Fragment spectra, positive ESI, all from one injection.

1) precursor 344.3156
70.066: 7 (C4H8N+) / 81.069: 5 (C6H9+)
95.085: 15 (C7H11+) / 96.089: 3
97.100: 5 (C7H13+) / 109.102: 10
184.072: 5 / 254.284: 15 (C17H36N+ (loss of C3H6O3))
255.288: 3 / 264.265: 6
266.284: 100 (C18H36N+ (loss of C2H6O3)) / 267.285: 10
284.295: 53 (C18H38NO+ (loss of C2H4O2)) / 285.299: 8
308.294: 12 (C20H38NO+ (loss of 2 H2O)) / 309.297: 5
326.306: 29 (C20H40NO2+ (loss of H2O)) / 327.310: 5
Best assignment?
[M+H]+ of Cer 20:0;O2, C20H41NO3. RT 7.3 min.

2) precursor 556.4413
85.101: 19 (C6H13+) / 89.060: 89 (C4H9O2+)
133.085: 100 (C6H13O3+) / 169.194: 31 (C12H25+)
177.110: 28 / 198.973: 27
213.219: 16 / 221.142: 19 (C13H19NO2+•)
257.249: 20 / 301.273: 17 (C18H37O3+)
371.227: 34 (C16H35O9+ (loss of C12H27N)) / 407.207: 13
463.214: 16 / 539.408: 15
Best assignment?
Composition C28H62NO9+; not identified further. Class: Organooxygen compounds. RT 7.4 min.

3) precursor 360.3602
91.054: 51 (C7H7+) / 92.057: 6
268.299: 88 (C18H38N+ (loss of C7H8)) / 269.302: 14
360.361: 100 (C25H46N+ (precursor))
Annotation?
[M]+ of C25H46N: Cetalkonium, CCCCCCCCCCCCCCCC[N+](C)(C)Cc1ccccc1, or an isomer much like it. Class: Benzene and substituted derivatives. RT 7.4 min.
Candidates for C25H46N [M]+, with the chance of each: Cetalkonium, CCCCCCCCCCCCCCCC[N+](C)(C)Cc1ccccc1 (97%); something else (3%)

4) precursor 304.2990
80.049: 17 (C5H6N+) / 110.073: 2
302.298: 2 / 304.299: 100 (C21H38N+ (precursor))
Which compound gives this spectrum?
Composition C21H38N+; not identified further. Class: Pyridines and derivatives. RT 7.5 min.

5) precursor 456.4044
85.028: 71 (C4H5O2+) / 86.032: 6
95.086: 4 (C7H11+) / 109.102: 3
136.928: 4 / 144.100: 8
155.011: 13 / 184.072: 4
341.303: 14 (C21H41O3+ (loss of C6H13NO)) / 342.310: 7
397.331: 22 (C24H45O4+ (loss of C3H9N)) / 398.330: 7
456.402: 100 (C27H54NO4+ (precursor))
What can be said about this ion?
Lipid: CAR 20:0 (C27H53NO4, [M+H]+). RT 7.8 min.

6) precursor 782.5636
86.096: 6 (C5H12N+) / 146.981: 45 (C2H5NaO4P+)
164.993: 2 / 184.073: 100
185.075: 6 / 467.255: 3
577.518: 21 / 578.520: 9
599.499: 32 / 600.503: 17
601.504: 4 / 641.587: 2
723.491: 33 (C39H73NaO8P+ (loss of C3H9N)) / 724.493: 14
725.499: 3 / 782.564: 54 (C42H82NNaO8P+ (precursor))
Which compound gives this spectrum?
Composition C42H82NNaO8P+; not identified further. Class: Glycerophospholipids. RT 8.8 min.

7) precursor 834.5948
146.982: 5 / 184.073: 28 (C9H12O4+•)
224.238: 9 / 236.237: 100 (C16H30N+)
237.239: 17 / 252.269: 4 (C17H34N+)
254.247: 17 (C16H32NO+) / 264.269: 38 (C18H34N+)
265.271: 8 / 282.280: 5 (C18H36NO+)
462.464: 4 (C31H60NO+) / 474.467: 17 (C32H60NO+)
475.473: 6 / 492.477: 57 (C32H62NO2+)
493.479: 22 / 816.581: 10 (C44H82NO12+ (loss of H2O))
817.584: 5 / 832.581: 4
What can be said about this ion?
C44H84NO13+; most likely C44H83NO13 as [M+H]+. No structure assigned. Class: Sphingolipids. RT 8.9 min.

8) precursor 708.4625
133.084: 4 / 144.076: 4
164.921: 3 / 166.090: 3
184.073: 100 (C5H15NO4P+) / 185.075: 6
423.320: 3 / 705.592: 4
706.586: 3 / 708.464: 28 (C39H67NO8P+ (precursor))
What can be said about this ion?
Formula only (level 4): ion C39H67NO8P+; adduct uncertain. RT 8.9 min.

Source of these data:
Species: Homo sapiens
Mass spectrometer: maXis
Sample: extract: methanol; time: time point 9; material: saliva
Dataset: SEED - Saliva Metabolomics
Keywords: SEED, Saliva
